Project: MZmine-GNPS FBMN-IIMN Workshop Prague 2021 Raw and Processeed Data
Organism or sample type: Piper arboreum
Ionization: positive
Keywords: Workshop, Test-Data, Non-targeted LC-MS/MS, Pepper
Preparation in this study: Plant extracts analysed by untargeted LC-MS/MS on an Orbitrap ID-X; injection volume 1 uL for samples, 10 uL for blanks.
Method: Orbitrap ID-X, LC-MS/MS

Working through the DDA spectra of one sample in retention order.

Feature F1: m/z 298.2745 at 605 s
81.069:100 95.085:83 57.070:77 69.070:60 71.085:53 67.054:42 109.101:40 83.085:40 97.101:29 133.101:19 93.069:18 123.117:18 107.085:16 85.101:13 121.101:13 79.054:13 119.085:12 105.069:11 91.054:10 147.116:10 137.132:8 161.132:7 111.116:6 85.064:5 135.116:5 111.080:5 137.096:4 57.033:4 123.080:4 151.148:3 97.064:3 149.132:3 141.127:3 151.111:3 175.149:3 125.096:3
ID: Composition C18H36NO2+; not identified further.

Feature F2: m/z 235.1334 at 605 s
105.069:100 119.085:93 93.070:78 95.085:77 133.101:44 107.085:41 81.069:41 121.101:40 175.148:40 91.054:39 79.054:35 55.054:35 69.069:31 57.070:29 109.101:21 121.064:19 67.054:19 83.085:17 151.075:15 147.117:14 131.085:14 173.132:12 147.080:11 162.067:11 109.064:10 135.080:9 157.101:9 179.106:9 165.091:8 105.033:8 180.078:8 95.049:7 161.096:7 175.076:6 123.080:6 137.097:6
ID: Main product ions: 133.101 C10H13+, 119.085 C9H11+, 107.085 C8H11+, 105.069 C8H9+, 95.085 C7H11+, 93.070 C7H9+. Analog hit: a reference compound | CC1=CC(=O)C(=O)C(C)CC(CO)C(C)CC2C=C(C)C2CC1 | [M+H]+ | delta -84.0939 | -C6H12. (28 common, 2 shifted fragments) Formula C14H18O3, [M+H]+. Treat the relationship as a lead only.

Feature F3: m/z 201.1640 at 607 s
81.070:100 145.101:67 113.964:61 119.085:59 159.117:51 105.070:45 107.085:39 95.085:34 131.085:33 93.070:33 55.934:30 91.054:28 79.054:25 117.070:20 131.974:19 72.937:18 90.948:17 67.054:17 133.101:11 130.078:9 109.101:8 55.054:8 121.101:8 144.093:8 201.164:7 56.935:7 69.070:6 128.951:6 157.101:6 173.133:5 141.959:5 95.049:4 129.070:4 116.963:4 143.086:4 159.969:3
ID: Composition C15H21+; not identified further.

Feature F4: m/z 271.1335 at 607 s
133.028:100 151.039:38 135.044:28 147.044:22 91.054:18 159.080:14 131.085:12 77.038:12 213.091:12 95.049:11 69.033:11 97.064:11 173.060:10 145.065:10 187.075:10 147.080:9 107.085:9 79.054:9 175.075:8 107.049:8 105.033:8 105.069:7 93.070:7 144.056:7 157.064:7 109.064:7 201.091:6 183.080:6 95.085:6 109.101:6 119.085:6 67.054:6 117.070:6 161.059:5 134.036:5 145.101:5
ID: Assigned ions: 151.039 C8H7O3+, 133.028 C8H5O2+. Ion formula probably C17H19O3+.

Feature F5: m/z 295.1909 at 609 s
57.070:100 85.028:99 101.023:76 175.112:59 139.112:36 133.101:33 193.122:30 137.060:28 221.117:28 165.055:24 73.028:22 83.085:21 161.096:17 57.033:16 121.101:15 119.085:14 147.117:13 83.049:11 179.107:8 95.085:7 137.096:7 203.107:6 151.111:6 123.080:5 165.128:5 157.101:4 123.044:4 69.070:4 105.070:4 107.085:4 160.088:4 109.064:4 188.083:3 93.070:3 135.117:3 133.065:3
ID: Peaks explained: 175.112 C12H15O+, 101.023 C4H5O3+, 85.028 C4H5O2+, 57.070 C4H9+. Composition C17H27O4+; not identified further.

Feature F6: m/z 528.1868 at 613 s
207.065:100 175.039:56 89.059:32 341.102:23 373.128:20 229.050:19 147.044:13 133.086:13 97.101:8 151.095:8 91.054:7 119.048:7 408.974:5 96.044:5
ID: Fragments: 207.065 C11H11O4+, 175.039 C10H7O3+. Composition C27H30NO10+; not identified further.

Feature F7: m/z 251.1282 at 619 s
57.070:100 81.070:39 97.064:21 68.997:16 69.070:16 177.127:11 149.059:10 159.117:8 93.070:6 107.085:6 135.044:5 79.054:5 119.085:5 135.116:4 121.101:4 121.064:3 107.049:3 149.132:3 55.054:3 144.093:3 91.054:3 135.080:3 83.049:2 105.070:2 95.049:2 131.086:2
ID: Main product ions: 97.064 C6H9O+, 81.070 C6H9+, 68.997 C3HO2+, 57.070 C4H9+. Ion C14H19O4+, likely [M+H]+ of C14H18O4; structure open.
Candidates for C14H18O4 [M+H]+, with the chance of each: 3,6-ditert-butylfuro[3,2-b]furan-2,5-dione, CC(C)(C)C1=C2OC(=O)C(C(C)(C)C)=C2OC1=O, p=0.10 | 1,4-ditert-butylfuro[3,4-c]furan-3,6-dione, CC(C)(C)C1=C2C(=O)OC(C(C)(C)C)=C2C(=O)O1, p=0.07 | C=CC1(C)COC(=O)C12OC(C(C)CC)=CC2=O, p=0.06 | none of these, p=0.77

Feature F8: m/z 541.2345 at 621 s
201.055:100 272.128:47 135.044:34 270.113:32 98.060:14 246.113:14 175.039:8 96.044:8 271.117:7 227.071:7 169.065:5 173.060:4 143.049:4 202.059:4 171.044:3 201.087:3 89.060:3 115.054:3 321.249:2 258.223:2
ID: Assigned ions: 272.128 C16H18NO3+, 201.055 C12H9O3+. Composition C32H33N2O6+; not identified further.

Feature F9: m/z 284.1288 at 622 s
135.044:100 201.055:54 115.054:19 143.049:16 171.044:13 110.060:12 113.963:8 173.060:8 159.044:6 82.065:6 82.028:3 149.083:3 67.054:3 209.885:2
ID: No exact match. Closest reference: Piperine, O=C(C=CC=Cc1ccc2c(c1)OCO2)N1CCCCC1 ([M+H]+ 286.1438), shifted by -2.0157 (-H2). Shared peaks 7, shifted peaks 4. So [M+H]+ of C17H17NO3. Likely change: two fewer hydrogens (one more ring or double bond). The formula is firmer than the structure.

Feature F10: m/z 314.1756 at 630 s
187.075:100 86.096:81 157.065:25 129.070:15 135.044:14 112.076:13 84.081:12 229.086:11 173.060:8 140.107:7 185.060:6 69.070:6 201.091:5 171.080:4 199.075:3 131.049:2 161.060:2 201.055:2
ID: Peaks explained: 187.075 C12H11O2+, 86.096 C5H12N+. Composition C19H24NO3+; not identified further.

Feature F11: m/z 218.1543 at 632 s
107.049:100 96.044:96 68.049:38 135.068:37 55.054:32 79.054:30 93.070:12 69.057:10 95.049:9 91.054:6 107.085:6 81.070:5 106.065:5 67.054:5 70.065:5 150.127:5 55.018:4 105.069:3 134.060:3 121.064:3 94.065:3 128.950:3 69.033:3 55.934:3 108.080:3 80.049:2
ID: Ion C14H20NO+, likely [M+H]+ of C14H19NO; structure open.
Candidates for C14H19NO [M+H]+, with the chance of each: CCCC=CC=CC=CC(=O)N1C=CCC1 (in silico), p=0.12 | 7-pent-1-en-2-yl-1,6,9,9a-tetrahydroquinolizin-4-one, C=C(CCC)C1=CCC2CC=CC(=O)N2C1, p=0.05 | none of these, p=0.83

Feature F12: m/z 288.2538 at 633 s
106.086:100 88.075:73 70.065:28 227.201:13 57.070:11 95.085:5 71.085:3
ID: [M+H]+ of Lauryl diethanolamide (C16H33NO3); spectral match. CCCCCCCCCCCC(=O)N(CCO)CCO The spectrum does not place double bonds or branches.

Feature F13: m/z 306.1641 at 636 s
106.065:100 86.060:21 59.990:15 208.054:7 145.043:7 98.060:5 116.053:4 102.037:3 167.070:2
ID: buprofezin, CC(C)N1C(=O)N(c2ccccc2)CSC1=NC(C)(C)C; C16H23N3OS, [M+H]+. No standard was run.
Candidates for C16H23N3OS [M+H]+, with the chance of each: buprofezin, CC(C)N1C(=O)N(c2ccccc2)CSC1=NC(C)(C)C, p=0.97 | none of these, p=0.03

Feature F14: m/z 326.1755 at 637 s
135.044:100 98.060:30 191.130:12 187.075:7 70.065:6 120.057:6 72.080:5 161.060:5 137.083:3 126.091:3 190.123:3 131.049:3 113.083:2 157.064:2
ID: Composition C20H24NO3+; not identified further.

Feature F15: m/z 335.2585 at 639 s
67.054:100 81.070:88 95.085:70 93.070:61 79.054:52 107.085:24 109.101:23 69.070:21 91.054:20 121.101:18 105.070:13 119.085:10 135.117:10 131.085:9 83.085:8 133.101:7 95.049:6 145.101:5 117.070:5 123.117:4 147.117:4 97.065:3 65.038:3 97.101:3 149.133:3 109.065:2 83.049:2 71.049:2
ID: Assigned ions: 81.070 C6H9+, 67.054 C5H7+. Composition C21H35O3+; not identified further.

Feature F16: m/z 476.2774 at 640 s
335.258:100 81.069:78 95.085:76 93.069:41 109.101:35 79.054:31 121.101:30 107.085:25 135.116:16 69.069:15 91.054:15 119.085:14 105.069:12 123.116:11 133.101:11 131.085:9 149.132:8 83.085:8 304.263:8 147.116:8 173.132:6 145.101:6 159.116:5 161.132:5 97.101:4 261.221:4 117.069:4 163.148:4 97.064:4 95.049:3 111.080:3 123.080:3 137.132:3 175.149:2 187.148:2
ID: LPE 18:3, C23H42NO7P, [M+H]+; lysophosphatidylethanolamine by its class-specific fragments.

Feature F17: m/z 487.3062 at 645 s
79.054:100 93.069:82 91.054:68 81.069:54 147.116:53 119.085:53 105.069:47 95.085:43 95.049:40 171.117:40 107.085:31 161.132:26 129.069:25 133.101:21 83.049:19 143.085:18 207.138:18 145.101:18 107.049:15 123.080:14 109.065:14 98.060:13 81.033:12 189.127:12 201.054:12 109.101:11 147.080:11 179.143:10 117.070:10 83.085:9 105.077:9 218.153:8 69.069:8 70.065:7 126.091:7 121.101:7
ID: Main product ions: 93.069 C7H9+, 91.054 C7H7+, 79.054 C6H7+. Composition C29H43O6+; not identified further.

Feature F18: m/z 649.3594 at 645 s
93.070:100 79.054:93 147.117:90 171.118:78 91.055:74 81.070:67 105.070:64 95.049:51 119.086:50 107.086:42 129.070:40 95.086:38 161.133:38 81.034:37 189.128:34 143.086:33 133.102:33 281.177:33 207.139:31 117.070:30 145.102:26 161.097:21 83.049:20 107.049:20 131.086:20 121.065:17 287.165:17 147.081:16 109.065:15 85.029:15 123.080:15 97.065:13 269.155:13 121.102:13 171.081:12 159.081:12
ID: Composition C35H53O11+; not identified further.
